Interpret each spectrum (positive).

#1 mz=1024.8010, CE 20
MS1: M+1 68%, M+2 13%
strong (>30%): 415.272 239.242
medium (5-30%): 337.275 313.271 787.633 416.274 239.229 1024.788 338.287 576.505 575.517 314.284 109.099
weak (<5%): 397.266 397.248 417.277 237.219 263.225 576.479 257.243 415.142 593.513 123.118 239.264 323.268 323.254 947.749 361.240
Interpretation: The ion is C59H110NO12+. Eluted at 6.5 min.
Assigned peaks: m/z 313.271 C19H37O3+; m/z 314.284 C22H36N+; m/z 337.275 C21H37O3+; m/z 338.287 C24H36N+; m/z 576.505 C36H66NO4+; m/z 787.633 C45H87O10+

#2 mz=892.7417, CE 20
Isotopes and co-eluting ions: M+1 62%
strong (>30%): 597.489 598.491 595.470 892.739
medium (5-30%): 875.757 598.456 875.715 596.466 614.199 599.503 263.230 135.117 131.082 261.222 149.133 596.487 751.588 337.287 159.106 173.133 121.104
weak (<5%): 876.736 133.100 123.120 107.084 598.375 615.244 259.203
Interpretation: Level 3: TG 54:8 | C57H94O6 | [M+NH4]+. Only the total of carbons and double bonds is known. Eluted at 7.4 min.
Assigned peaks: m/z 133.100 C10H13+; m/z 135.117 C10H15+; m/z 149.133 C11H17+; m/z 173.133 C13H17+; m/z 261.222 C18H29O+; m/z 337.287 C25H37+; m/z 595.470 C39H63O4+; m/z 596.466 C38H62NO4+; m/z 596.487 C35H66NO6+; m/z 597.489 C39H65O4+; m/z 599.503 C39H67O4+; m/z 751.588 C48H79O6+; m/z 875.715 C57H95O6+ loss of NH3; m/z 892.739 precursor

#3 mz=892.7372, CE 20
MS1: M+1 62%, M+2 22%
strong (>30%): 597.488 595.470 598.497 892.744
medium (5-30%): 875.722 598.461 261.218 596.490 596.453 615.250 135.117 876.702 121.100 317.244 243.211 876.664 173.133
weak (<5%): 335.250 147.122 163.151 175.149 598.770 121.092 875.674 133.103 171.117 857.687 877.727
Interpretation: [M+NH4]+ of TG 54:8, C57H94O6 (rule-based lipid annotation). Eluted at 7.5 min.
Assigned peaks: m/z 121.100 C9H13+; m/z 135.117 C10H15+; m/z 173.133 C13H17+; m/z 175.149 C13H19+; m/z 243.211 C18H27+; m/z 317.244 C21H33O2+; m/z 595.470 C39H63O4+; m/z 596.490 C35H66NO6+; m/z 597.488 C39H65O4+; m/z 875.722 C57H95O6+ loss of NH3; m/z 876.702 C56H94NO6+ loss of CH4; m/z 892.744 precursor

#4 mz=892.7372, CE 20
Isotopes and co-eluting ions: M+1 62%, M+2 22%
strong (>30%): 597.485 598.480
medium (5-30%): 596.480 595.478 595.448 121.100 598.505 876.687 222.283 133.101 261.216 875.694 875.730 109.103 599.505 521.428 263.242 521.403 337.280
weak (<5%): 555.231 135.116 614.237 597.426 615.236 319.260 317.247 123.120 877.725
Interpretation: The ion is C57H98NO6+. Eluted at 7.5 min.
Assigned peaks: m/z 109.103 C8H13+; m/z 121.100 C9H13+; m/z 133.101 C10H13+; m/z 135.116 C10H15+; m/z 521.403 C35H53O3+; m/z 595.478 C39H63O4+; m/z 597.485 C39H65O4+; m/z 598.480 C38H64NO4+; m/z 598.505 C35H68NO6+; m/z 599.505 C39H67O4+

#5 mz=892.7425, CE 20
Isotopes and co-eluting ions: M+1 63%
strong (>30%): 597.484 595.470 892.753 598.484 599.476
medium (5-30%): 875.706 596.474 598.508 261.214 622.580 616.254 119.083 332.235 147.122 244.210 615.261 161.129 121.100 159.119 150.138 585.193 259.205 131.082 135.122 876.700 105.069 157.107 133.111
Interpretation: The ion is C57H98NO6+. Eluted at 7.5 min.
Assigned peaks: m/z 105.069 C8H9+; m/z 121.100 C9H13+; m/z 259.205 C18H27O+; m/z 332.235 C24H30N+; m/z 595.470 C39H63O4+; m/z 597.484 C39H65O4+; m/z 598.484 C38H64NO4+; m/z 598.508 C35H68NO6+; m/z 622.580 C39H76NO4+; m/z 875.706 C57H95O6+ loss of NH3; m/z 876.700 C56H94NO6+ loss of CH4

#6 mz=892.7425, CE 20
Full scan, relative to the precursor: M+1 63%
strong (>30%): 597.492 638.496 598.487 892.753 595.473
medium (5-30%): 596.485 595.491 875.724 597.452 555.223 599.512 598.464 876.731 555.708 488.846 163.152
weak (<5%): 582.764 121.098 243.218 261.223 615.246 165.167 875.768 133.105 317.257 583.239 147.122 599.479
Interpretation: The ion is C57H98NO6+. Eluted at 7.5 min.
Assigned peaks: m/z 261.223 C18H29O+; m/z 595.473 C39H63O4+; m/z 595.491 C36H67O6+; m/z 596.485 C35H66NO6+; m/z 597.452 C38H61O5+; m/z 597.492 C39H65O4+; m/z 598.487 C38H64NO4+

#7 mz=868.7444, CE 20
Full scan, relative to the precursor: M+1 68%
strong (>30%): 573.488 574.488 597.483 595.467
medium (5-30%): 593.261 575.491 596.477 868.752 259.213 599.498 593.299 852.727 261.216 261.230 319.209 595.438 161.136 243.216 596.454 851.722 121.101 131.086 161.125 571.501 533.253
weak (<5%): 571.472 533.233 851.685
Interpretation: The ion is C55H98NO6+. Eluted at 7.6 min.
Assigned peaks: m/z 121.101 C9H13+; m/z 131.086 C10H11+; m/z 571.472 C37H63O4+; m/z 573.488 C37H65O4+; m/z 574.488 C36H64NO4+; m/z 595.467 C39H63O4+; m/z 597.483 C39H65O4+; m/z 599.498 C39H67O4+

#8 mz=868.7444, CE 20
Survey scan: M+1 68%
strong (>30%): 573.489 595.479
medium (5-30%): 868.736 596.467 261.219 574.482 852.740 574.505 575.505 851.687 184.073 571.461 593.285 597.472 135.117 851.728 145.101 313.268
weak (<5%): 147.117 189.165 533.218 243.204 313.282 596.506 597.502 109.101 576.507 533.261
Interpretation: The ion is C55H98NO6+. Eluted at 7.6 min.
Assigned peaks: m/z 135.117 C10H15+; m/z 145.101 C11H13+; m/z 147.117 C11H15+; m/z 189.165 C14H21+; m/z 261.219 C18H29O+; m/z 573.489 C37H65O4+; m/z 574.482 C36H64NO4+; m/z 574.505 C33H68NO6+; m/z 575.505 C37H67O4+; m/z 596.467 C38H62NO4+; m/z 868.736 precursor

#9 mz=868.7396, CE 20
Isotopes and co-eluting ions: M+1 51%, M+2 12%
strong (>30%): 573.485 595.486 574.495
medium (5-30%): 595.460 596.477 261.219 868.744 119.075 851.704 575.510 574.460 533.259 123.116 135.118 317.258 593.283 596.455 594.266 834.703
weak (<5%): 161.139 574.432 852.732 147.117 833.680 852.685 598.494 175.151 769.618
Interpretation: The ion is C55H98NO6+. Eluted at 7.7 min.
Assigned peaks: m/z 123.116 C9H15+; m/z 135.118 C10H15+; m/z 261.219 C18H29O+; m/z 573.485 C37H65O4+; m/z 834.703 C54H92NO5+ loss of CH6O; m/z 851.704 C55H95O6+ loss of NH3; m/z 868.744 precursor

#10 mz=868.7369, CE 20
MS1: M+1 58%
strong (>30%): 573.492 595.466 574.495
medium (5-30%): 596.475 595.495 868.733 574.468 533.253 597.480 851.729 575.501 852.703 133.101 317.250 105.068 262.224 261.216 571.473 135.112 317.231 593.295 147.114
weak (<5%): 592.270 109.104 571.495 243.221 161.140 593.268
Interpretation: triacylglycerol; TG 52:6; C55H94O6; [M+NH4]+. Eluted at 7.7 min.
Assigned peaks: m/z 133.101 C10H13+; m/z 317.231 C17H33O5+; m/z 317.250 C21H33O2+; m/z 571.473 C37H63O4+; m/z 571.495 C34H67O6+; m/z 573.492 C37H65O4+; m/z 595.466 C39H63O4+; m/z 595.495 C36H67O6+; m/z 852.703 C54H94NO6+ loss of CH4; m/z 868.733 precursor

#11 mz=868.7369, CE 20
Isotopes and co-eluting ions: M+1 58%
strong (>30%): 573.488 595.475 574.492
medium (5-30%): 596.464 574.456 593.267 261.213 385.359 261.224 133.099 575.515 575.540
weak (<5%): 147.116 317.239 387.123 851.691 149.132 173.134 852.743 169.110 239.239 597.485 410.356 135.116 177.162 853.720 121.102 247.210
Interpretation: The ion is C55H98NO6+. Class: Glycerolipids. Eluted at 7.7 min.
Assigned peaks: m/z 147.116 C11H15+; m/z 149.132 C11H17+; m/z 173.134 C13H17+; m/z 261.224 C18H29O+; m/z 573.488 C37H65O4+; m/z 575.515 C41H67O+; m/z 575.540 C38H71O3+; m/z 595.475 C39H63O4+; m/z 596.464 C38H62NO4+

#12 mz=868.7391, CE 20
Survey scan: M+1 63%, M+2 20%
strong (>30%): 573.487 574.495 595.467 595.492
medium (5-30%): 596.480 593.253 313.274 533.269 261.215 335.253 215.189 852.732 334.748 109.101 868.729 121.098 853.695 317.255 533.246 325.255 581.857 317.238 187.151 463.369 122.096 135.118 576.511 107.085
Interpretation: Lipid: TG 52:6 (C55H94O6, [M+NH4]+). Eluted at 7.7 min.
Assigned peaks: m/z 107.085 C8H11+; m/z 109.101 C8H13+; m/z 122.096 C8H12N+; m/z 135.118 C10H15+; m/z 313.274 C19H37O3+; m/z 325.255 C23H33O+; m/z 573.487 C37H65O4+; m/z 576.511 C40H66NO+; m/z 595.467 C39H63O4+; m/z 595.492 C36H67O6+; m/z 868.729 precursor

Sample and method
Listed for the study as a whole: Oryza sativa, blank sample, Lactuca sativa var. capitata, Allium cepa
Acquired on: Waters Xevo G2 Q-Tof
This injection: organism: Glebionis coronaria; tissue: leaf, stem; growth med: soil (promix and vermiculite)
Data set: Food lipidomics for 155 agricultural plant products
